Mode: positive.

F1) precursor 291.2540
strong (>30%): 89.0597 133.0862 151.0970 [C6H15O4+] 291.2553 [C16H35O4+ precursor]
medium (5-30%): 85.1010 [C6H13+] 90.0615 99.1174 [C7H15+] 107.0699 [C4H11O3+] 141.1647 [C10H21+] 185.1884
weak (<5%): 83.0856 91.0769 134.0889 135.0949 142.1680 152.1030 163.1064 186.1947 187.0987 193.0885 229.2131 273.1950
Identity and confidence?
Ion C16H35O4+, likely [M+H]+ of C16H34O4; structure open. RT 6.3 min.
Chance of each structure for C16H34O4 [M+H]+: 2-[2-(2-decoxyethoxy)ethoxy]ethanol, CCCCCCCCCCOCCOCCOCCO, p=0.30 | 2-[2-[2-(8-methylnonoxy)ethoxy]ethoxy]ethanol, CC(C)CCCCCCCOCCOCCOCCO, p=0.16 | 2-[2-[2-(7-methylnonoxy)ethoxy]ethoxy]ethanol, CCC(C)CCCCCCOCCOCCOCCO, p=0.06 | 2-[2-[2-(3-methylnonoxy)ethoxy]ethoxy]ethanol, CCCCCCC(C)CCOCCOCCOCCO, p=0.06 | not listed, p=0.42

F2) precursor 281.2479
strong (>30%): 83.0848 [C6H11+] 95.0854 [C7H11+] 97.1007 [C7H13+] 111.1167 [C8H15+] 123.1164 [C9H15+] 125.1326 [C9H17+] 179.1438 [C12H19O+] 245.2267 [C18H29+ (loss of 2 H2O)] 263.2372 [C18H31O+ (loss of H2O)] 281.2477 [C18H33O2+ precursor]
medium (5-30%): 107.0841 109.1004 [C8H13+] 119.0848 [C9H11+] 121.0992 137.1313 163.1476 [C12H19+] 169.1223 [C10H17O2+] 181.1552 203.1816 246.2307 263.2001 264.2401
Which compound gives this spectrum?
Composition C18H33O2+; not identified further. Likely class: Fatty Acyls. RT 6.4 min.

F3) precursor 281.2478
strong (>30%): 95.0845 [C7H11+] 97.1002 [C7H13+] 111.1157 123.1141 125.1323 [C9H17+] 133.1010 [C10H13+] 151.1109 [C10H15O+] 155.1059 [C9H15O2+] 169.1218 [C10H17O2+] 175.1478 179.1820 193.1586 [C13H21O+ (loss of C5H12O)] 237.2227 [C16H29O+ (loss of C2H4O)] 245.2251 [C18H29+ (loss of 2 H2O)] 263.2364 [C18H31O+ (loss of H2O)] 265.2161 [C17H29O2+ (loss of CH4)] 281.2468 [C18H33O2+ precursor]
medium (5-30%): 107.0883 163.1475 [C12H19+] 179.1417 189.1642 207.1764
What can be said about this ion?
Composition C18H33O2+; not identified further. Likely class: Fatty Acyls. RT 6.4 min.

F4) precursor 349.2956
strong (>30%): 195.1236 [C8H19O5+]
medium (5-30%): 89.0596 133.0859 151.0967 [C6H15O4+] 177.1127 196.1259
weak (<5%): 349.2905
Annotation?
Ion C19H41O5+, likely [M+H]+ of C19H40O5; structure open. RT 6.5 min.
Chance of each structure for C19H40O5 [M+H]+: 2-[2-[2-(2-undecoxyethoxy)ethoxy]ethoxy]ethanol, CCCCCCCCCCCOCCOCCOCCOCCO, p=0.07 | 2-[2-[2-(2-undecan-2-yloxyethoxy)ethoxy]ethoxy]ethanol, CCCCCCCCCC(C)OCCOCCOCCOCCO, p=0.06 | not listed, p=0.87

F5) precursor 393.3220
strong (>30%): 239.1502 [C10H23O6+]
medium (5-30%): 89.0602 133.0857 177.1119 195.1220 [C8H19O5+] 240.1521
weak (<5%): 90.0613 134.0898 178.1146
Which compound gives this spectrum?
Ion C21H45O6+, likely [M+H]+ of C21H44O6; structure open. Likely class: Organooxygen compounds. RT 6.5 min.
Chance of each structure for C21H44O6 [M+H]+: 2-[2-[2-[2-(2-undecoxyethoxy)ethoxy]ethoxy]ethoxy]ethanol, CCCCCCCCCCCOCCOCCOCCOCCOCCO, p=0.18 | CCCCCCCCCC(C)OCCOCCOCCOCCOCCO, p=0.12 | not listed, p=0.70

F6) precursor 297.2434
strong (>30%): 169.1210 183.1378 [C11H19O2+] 279.2327 [C18H31O2+ (loss of H2O)]
medium (5-30%): 95.0859 [C7H11+] 107.0853 [C8H11+] 109.1015 [C8H13+] 121.1016 [C9H13+] 123.1168 [C9H15+] 127.1113 [C8H15O+] 133.0990 135.1178 [C10H15+] 153.1291 155.1435 [C10H19O+] 169.1596 [C11H21O+] 170.1252 179.1417 181.1597 [C12H21O+] 243.2157 251.2365 [C17H31O+ (loss of CH2O2)] 252.2388 280.2361 297.2412 [C18H33O3+ precursor]
What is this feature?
Composition C18H33O3+; not identified further. RT 6.7 min.

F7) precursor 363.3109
strong (>30%): 89.0595 133.0870 195.1239 [C8H19O5+] 363.3116 [C20H43O5+ precursor]
medium (5-30%): 97.1032 107.0724 113.1333 [C8H17+] 134.0888 169.1944 [C12H25+] 177.1116 196.1243 213.2212 [C14H29O+] 257.2478 [C16H33O2+] 258.2516
weak (<5%): 85.0986 99.1169 [C7H15+] 115.1440 118.0937 148.1219 189.0900 195.1742 [C13H23O+] 197.1265
Annotation?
Composition C20H43O5+; not identified further. RT 7.0 min.

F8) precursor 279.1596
strong (>30%): 149.0232 [C8H5O3+]
medium (5-30%): 133.1037 150.0275 156.1385 167.0329 [C8H7O4+] 198.1826 205.0853 [C12H13O3+ (loss of C4H10O)] 245.2260 263.2362 279.1601 [C16H23O4+ precursor]
weak (<5%): 121.0369 123.1166 147.1202 155.1447 161.1292 165.1652 175.1459 184.1643 201.1037 206.0923 207.1706 264.2415
Annotation?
Ion C16H23O4+, likely [M+H]+ of C16H22O4; structure open. Likely class: Benzene and substituted derivatives. RT 7.1 min.
Chance of each structure for C16H22O4 [M+H]+: Dibutyl phthalate, CCCCOC(=O)c1ccccc1C(=O)OCCCC, p=0.09 | 2-O-butan-2-yl 1-O-butyl benzene-1,2-dicarboxylate, CCCCOC(=O)c1ccccc1C(=O)OC(C)CC, p=0.04 | not listed, p=0.87

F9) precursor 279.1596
strong (>30%): 149.0238 [C8H5O3+]
medium (5-30%): 150.0266 205.0854 [C12H13O3+ (loss of C4H10O)] 279.1611 [C16H23O4+ precursor]
weak (<5%): 99.0464 109.1008 113.0989 119.9502 121.1026 133.1070 135.1180 146.1036 148.9966 151.0730 165.0978 167.0320 170.1113 177.0941 206.0818 211.1179 245.2254 263.2362
Which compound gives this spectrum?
Ion C16H23O4+, likely [M+H]+ of C16H22O4; structure open. Likely class: Benzene and substituted derivatives. RT 7.2 min.
Chance of each structure for C16H22O4 [M+H]+: Dibutyl phthalate, CCCCOC(=O)c1ccccc1C(=O)OCCCC, p=0.19 | Diisobutyl phthalate, CC(C)COC(=O)c1ccccc1C(=O)OCC(C)C, p=0.10 | Octyl hydrogen phthalate, CCCCCCCCOC(=O)c1ccccc1C(=O)O, p=0.03 | not listed, p=0.68

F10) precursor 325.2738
strong (>30%): 307.2631 [C20H35O2+ (loss of H2O)]
medium (5-30%): 83.0859 [C6H11+] 85.0650 [C5H9O+] 95.0848 [C7H11+] 107.0863 [C8H11+] 109.1013 [C8H13+] 111.0795 [C7H11O+] 111.1156 123.1197 125.1310 133.1048 137.1335 [C10H17+] 149.1350 161.1268 167.1476 202.1707 207.1745 [C14H23O+] 251.2377 [C17H31O+ (loss of C3H6O2)] 273.2567 291.2699 308.2679 309.2737
Which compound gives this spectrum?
Composition C20H37O3+; not identified further. RT 7.2 min.

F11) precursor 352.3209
strong (>30%): 335.2941 [C22H39O2+ (loss of NH3)] 352.3228 [C22H42NO2+ precursor]
medium (5-30%): 95.0842 107.0841 109.1031 123.1160 [C9H15+] 133.0861 137.1333 [C10H17+] 149.1342 161.1370 191.1787 [C14H23+] 195.1780 211.1988 217.2040 223.1705 [C14H23O2+] 300.2727 307.2990 [C21H39O+ (loss of CH3NO)] 311.2887 333.2947 334.3098 [C22H40NO+ (loss of H2O)] 336.2980 336.3376
Best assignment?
Composition C22H42NO2+; not identified further. RT 7.3 min.

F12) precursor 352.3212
strong (>30%): 335.2941 [C22H39O2+ (loss of NH3)] 352.3222 [C22H42NO2+ precursor]
medium (5-30%): 95.0875 98.0243 [C4H4NO2+] 123.1177 [C9H15+] 131.0839 149.1386 165.1635 [C12H21+] 167.1460 189.0928 189.1694 193.1604 195.1270 195.1823 219.1746 289.2873 [C21H37+ (loss of CH5NO2)] 307.2992 [C21H39O+ (loss of CH3NO)] 317.2964 318.2950 322.6761 331.3125 336.2966
Annotation?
Composition C22H42NO2+; not identified further. RT 7.3 min.

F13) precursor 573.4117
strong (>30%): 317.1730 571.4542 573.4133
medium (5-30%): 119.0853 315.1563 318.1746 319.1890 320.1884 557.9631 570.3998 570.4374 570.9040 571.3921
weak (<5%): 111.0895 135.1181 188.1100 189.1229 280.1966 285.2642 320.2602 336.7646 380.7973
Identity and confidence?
Unknown. RT 9.1 min.

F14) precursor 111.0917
strong (>30%): 83.0606 [C4H7N2+ (loss of C2H4)] 111.0905 [C6H11N2+ precursor]
medium (5-30%): 94.0481 97.0073
Annotation?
Composition C6H11N2+; not identified further. RT 9.6 min.

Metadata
Listed for the study as a whole: Homo sapiens, environmental samples
MS platform: maXis
Preparation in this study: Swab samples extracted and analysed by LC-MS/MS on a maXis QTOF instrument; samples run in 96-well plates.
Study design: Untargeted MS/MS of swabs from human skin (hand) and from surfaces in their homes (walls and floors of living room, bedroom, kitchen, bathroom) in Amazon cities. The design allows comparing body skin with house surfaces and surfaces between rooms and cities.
This injection: material: house wall surface
Data set: Amazon skin and environmental samples
Keywords: Amazon, skin, environment
